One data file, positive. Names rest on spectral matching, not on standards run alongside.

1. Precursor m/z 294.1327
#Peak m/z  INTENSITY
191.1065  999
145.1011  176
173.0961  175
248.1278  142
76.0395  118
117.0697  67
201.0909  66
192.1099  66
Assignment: Ion formula C15H20NO5+; adduct and structure open. Likely class: Carboxylic acids and derivatives. Estimated probability 0.99. Elutes at 194 s.
Peak assignments: m/z 248.1278 C14H18NO3+ (CH2O2 lost) | m/z 201.0909 C13H13O2+ (C2H7NO3 lost) | m/z 191.1065 C12H15O2+ (C3H5NO3 lost) | m/z 173.0961 C12H13O+ (C3H7NO4 lost) | m/z 145.1011 C11H13+ (C4H7NO5 lost) | m/z 117.0697 C9H9+ (C6H11NO5 lost) | m/z 76.0395 C2H6NO2+

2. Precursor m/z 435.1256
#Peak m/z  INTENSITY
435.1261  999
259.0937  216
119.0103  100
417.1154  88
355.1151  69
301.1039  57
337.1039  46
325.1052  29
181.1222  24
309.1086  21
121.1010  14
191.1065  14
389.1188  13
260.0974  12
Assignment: Best ion formula, uncertain: C19H24NaO10+. Estimated probability 0.84. Elutes at 194 s.
Peak assignments: m/z 435.1261 precursor | m/z 417.1154 C19H22NaO9+ (H2O lost) | m/z 389.1188 C18H22NaO8+ (CH2O2 lost) | m/z 355.1151 C18H20NaO6+ (CH4O4 lost) | m/z 325.1052 C17H18NaO5+ (C2H6O5 lost) | m/z 309.1086 C17H18NaO4+ (C2H6O6 lost) | m/z 301.1039 C15H18NaO5+ (C4H6O5 lost) | m/z 259.0937 C13H16NaO4+ (C6H8O6 lost) | m/z 191.1065 C12H15O2+ | m/z 181.1222 C11H17O2+ | m/z 121.1010 C9H13+ | m/z 119.0103 C5H4NaO2+

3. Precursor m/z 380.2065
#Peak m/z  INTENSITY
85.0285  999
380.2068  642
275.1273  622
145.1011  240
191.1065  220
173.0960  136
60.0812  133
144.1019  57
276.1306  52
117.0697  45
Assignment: Likely formula C20H29NO6 ([M+H]+, ion C20H30NO6+). Likely class: Fatty Acyls. Estimated probability 0.97. Elutes at 195 s.
Peak assignments: m/z 380.2068 precursor | m/z 275.1273 C16H19O4+ (C4H11NO2 lost) | m/z 191.1065 C12H15O2+ (C8H15NO4 lost) | m/z 173.0960 C12H13O+ | m/z 145.1011 C11H13+ | m/z 144.1019 C7H14NO2+ | m/z 117.0697 C9H9+ | m/z 85.0285 C4H5O2+ | m/z 60.0812 C3H10N+
Possible structures for C20H29NO6 [M+H]+ (probability): CC(Cc1ccc(C(C)C(=O)O)cc1)C(=O)OC(CC(=O)[O-])C[N+](C)(C)C (in silico) (0.12) | CC(Cc1ccc(C(C)C(=O)OC(CC(=O)[O-])C[N+](C)(C)C)cc1)C(=O)O (in silico) (0.06) | none of these (0.82)

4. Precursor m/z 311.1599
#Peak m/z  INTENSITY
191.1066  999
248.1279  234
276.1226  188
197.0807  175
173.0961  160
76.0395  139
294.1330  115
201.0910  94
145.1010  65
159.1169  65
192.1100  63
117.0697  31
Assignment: Likely formula C15H19NO5 ([M+NH4]+, ion C15H23N2O5+). Likely class: Carboxylic acids and derivatives. Estimated probability 1.00. Elutes at 196 s.
Peak assignments: m/z 294.1330 C15H20NO5+ (NH3 lost) | m/z 276.1226 C15H18NO4+ (H2O + NH3 lost) | m/z 248.1279 C14H18NO3+ (CH5NO2 lost) | m/z 201.0910 C13H13O2+ (C2H10N2O3 lost) | m/z 197.0807 C10H13O4+ (C5H10N2O lost) | m/z 191.1066 C12H15O2+ (C3H8N2O3 lost) | m/z 173.0961 C12H13O+ (C3H10N2O4 lost) | m/z 159.1169 C12H15+ (C3H8N2O5 lost) | m/z 145.1010 C11H13+ (C4H10N2O5 lost) | m/z 76.0395 C2H6NO2+

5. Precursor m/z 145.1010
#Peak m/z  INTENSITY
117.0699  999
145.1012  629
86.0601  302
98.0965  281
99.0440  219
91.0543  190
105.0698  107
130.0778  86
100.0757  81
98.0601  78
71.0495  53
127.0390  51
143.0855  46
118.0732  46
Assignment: Ion formula C11H13+; adduct and structure open. Estimated probability 0.93. Elutes at 199 s.
Peak assignments: m/z 145.1012 precursor | m/z 117.0699 C9H9+ (C2H4 lost) | m/z 105.0698 C8H9+ (C3H4 lost) | m/z 91.0543 C7H7+ (C4H6 lost)

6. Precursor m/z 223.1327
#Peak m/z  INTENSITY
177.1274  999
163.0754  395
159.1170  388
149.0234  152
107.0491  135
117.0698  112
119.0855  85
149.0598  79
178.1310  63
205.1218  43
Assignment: Likely formula C13H18O3 ([M+H]+, ion C13H19O3+). Estimated probability 1.00. Elutes at 199 s.
Peak assignments: m/z 205.1218 C13H17O2+ (H2O lost) | m/z 177.1274 C12H17O+ (CH2O2 lost) | m/z 163.0754 C10H11O2+ (C3H8O lost) | m/z 159.1170 C12H15+ (CH2O2 + H2O lost) | m/z 149.0598 C9H9O2+ (C4H10O lost) | m/z 119.0855 C9H11+ (C4H8O3 lost) | m/z 117.0698 C9H9+ (C4H10O3 lost) | m/z 107.0491 C7H7O+ (C6H12O2 lost)
Possible structures for C13H18O3 [M+H]+ (probability): 3-Hydroxyibuprofen, CC(CO)Cc1ccc(C(C)C(=O)O)cc1 (0.05) | 2-Hydroxyibuprofen, CC(C(=O)O)c1ccc(CC(C)(C)O)cc1 (0.04) | 1-Hydroxyibuprofen, CC(C(=O)O)c1ccc(C(O)C(C)C)cc1 (0.04) | none of these (0.87)

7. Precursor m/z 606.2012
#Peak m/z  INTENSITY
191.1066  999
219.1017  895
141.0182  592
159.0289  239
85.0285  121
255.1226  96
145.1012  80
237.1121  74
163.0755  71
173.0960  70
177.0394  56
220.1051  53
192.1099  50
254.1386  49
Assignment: Likely formula C25H32O16 ([M+NH4]+, ion C25H36NO16+). Estimated probability 1.00. Elutes at 199 s.
Peak assignments: m/z 255.1226 C13H19O5+ | m/z 254.1386 C13H20NO4+ | m/z 237.1121 C13H17O4+ | m/z 219.1017 C13H15O3+ | m/z 191.1066 C12H15O2+ | m/z 177.0394 C6H9O6+ | m/z 173.0960 C12H13O+ | m/z 163.0755 C10H11O2+ | m/z 159.0289 C6H7O5+ | m/z 145.1012 C11H13+ | m/z 141.0182 C6H5O4+ | m/z 85.0285 C4H5O2+

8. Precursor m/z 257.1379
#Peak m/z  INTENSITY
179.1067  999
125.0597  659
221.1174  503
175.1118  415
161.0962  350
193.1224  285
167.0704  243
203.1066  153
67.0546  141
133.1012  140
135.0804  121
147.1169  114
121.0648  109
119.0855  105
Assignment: Ion formula C13H21O5+; adduct and structure open. Estimated probability 0.99. Elutes at 200 s.
Peak assignments: m/z 221.1174 C13H17O3+ (2 H2O lost) | m/z 203.1066 C13H15O2+ (3 H2O lost) | m/z 193.1224 C12H17O2+ (CH2O2 + H2O lost) | m/z 179.1067 C11H15O2+ (C2H6O3 lost) | m/z 175.1118 C12H15O+ (CH6O4 lost) | m/z 167.0704 C9H11O3+ (C4H10O2 lost) | m/z 161.0962 C11H13O+ (C2H8O4 lost) | m/z 147.1169 C11H15+ (C2H6O5 lost) | m/z 135.0804 C9H11O+ (C4H10O4 lost) | m/z 133.1012 C10H13+ (C3H8O5 lost) | m/z 125.0597 C7H9O2+ (C6H12O3 lost) | m/z 121.0648 C8H9O+ (C5H12O4 lost) | m/z 119.0855 C9H11+ (C4H10O5 lost) | m/z 67.0546 C5H7+ (C8H14O5 lost)

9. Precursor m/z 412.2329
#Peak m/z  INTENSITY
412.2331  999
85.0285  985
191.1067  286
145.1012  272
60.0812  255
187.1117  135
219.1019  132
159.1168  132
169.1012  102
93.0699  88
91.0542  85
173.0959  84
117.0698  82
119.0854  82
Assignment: Likely formula C21H33NO7 ([M+H]+, ion C21H34NO7+). Estimated probability 0.81. Elutes at 201 s.
Peak assignments: m/z 412.2331 precursor | m/z 219.1019 C13H15O3+ (C8H19NO4 lost) | m/z 191.1067 C12H15O2+ | m/z 187.1117 C13H15O+ | m/z 173.0959 C12H13O+ | m/z 169.1012 C13H13+ | m/z 159.1168 C12H15+ | m/z 145.1012 C11H13+ | m/z 119.0854 C9H11+ | m/z 117.0698 C9H9+ | m/z 93.0699 C7H9+ | m/z 91.0542 C7H7+ | m/z 85.0285 C4H5O2+ | m/z 60.0812 C3H10N+

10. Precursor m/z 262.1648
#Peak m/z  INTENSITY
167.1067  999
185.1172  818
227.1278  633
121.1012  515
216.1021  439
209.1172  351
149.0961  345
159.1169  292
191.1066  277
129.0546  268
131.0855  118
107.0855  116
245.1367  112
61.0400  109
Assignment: Likely formula C12H20O5 ([M+NH4]+, ion C12H24NO5+). Estimated probability 0.98. Elutes at 204 s.
Peak assignments: m/z 227.1278 C12H19O4+ (H2O + NH3 lost) | m/z 209.1172 C12H17O3+ (2 H2O + NH3 lost) | m/z 191.1066 C12H15O2+ (H9NO3 lost) | m/z 185.1172 C10H17O3+ (C2H7NO2 lost) | m/z 167.1067 C10H15O2+ (C2H9NO3 lost) | m/z 149.0961 C10H13O+ (C2H11NO4 lost) | m/z 131.0855 C10H11+ (C2H13NO5 lost) | m/z 129.0546 C6H9O3+ (C6H15NO2 lost) | m/z 121.1012 C9H13+ (C3H11NO5 lost) | m/z 107.0855 C8H11+ (C4H13NO5 lost)

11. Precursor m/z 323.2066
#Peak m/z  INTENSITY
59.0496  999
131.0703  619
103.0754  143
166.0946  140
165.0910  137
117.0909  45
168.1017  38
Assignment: Likely formula C15H30O7 ([M+H]+, ion C15H31O7+). Likely class: Organooxygen compounds. Estimated probability 0.96. Elutes at 204 s.
Peak assignments: m/z 165.0910 C10H13O2+ (C5H18O5 lost) | m/z 131.0703 C6H11O3+ (C9H20O4 lost) | m/z 117.0909 C6H13O2+ | m/z 103.0754 C5H11O2+ | m/z 59.0496 C3H7O+
Possible structures for C15H30O7 [M+H]+ (probability): CC(O)COC(C)COC(C)COC(C)COC(C)C(=O)O (in silico) (0.16) | CC(O)COC(C)COC(C)COC(C)COCCC(=O)O (0.03) | none of these (0.81)

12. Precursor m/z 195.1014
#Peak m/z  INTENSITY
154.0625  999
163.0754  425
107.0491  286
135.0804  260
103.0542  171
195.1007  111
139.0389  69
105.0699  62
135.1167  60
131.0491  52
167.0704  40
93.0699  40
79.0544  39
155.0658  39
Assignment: Level 2: 4-Allyl-2,6-dimethoxyphenol | C11H14O3 | [M+H]+ | C=CCc1cc(OC)c(O)c(OC)c1. Class: Benzenoids > Phenols. Elutes at 205 s.
Peak assignments: m/z 195.1007 precursor | m/z 167.0704 C9H11O3+ (C2H4 lost) | m/z 163.0754 C10H11O2+ (CH4O lost) | m/z 154.0625 C8H10O3+• | m/z 139.0389 C7H7O3+ (C4H8 lost) | m/z 135.0804 C9H11O+ (C2H4O2 lost) | m/z 131.0491 C9H7O+ (C2H8O2 lost) | m/z 107.0491 C7H7O+ hydroxybenzyl | m/z 105.0699 C8H9+ (C3H6O3 lost) | m/z 103.0542 C8H7+ (C3H8O3 lost) | m/z 79.0544 C6H7+ (C5H8O3 lost)

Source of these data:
Species: Homo sapiens
MS platform: Q Exactive
This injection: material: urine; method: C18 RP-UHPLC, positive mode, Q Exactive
Title: IIN - Seed Urine Data
Tags: Urine, Diabetes, Human
Accession: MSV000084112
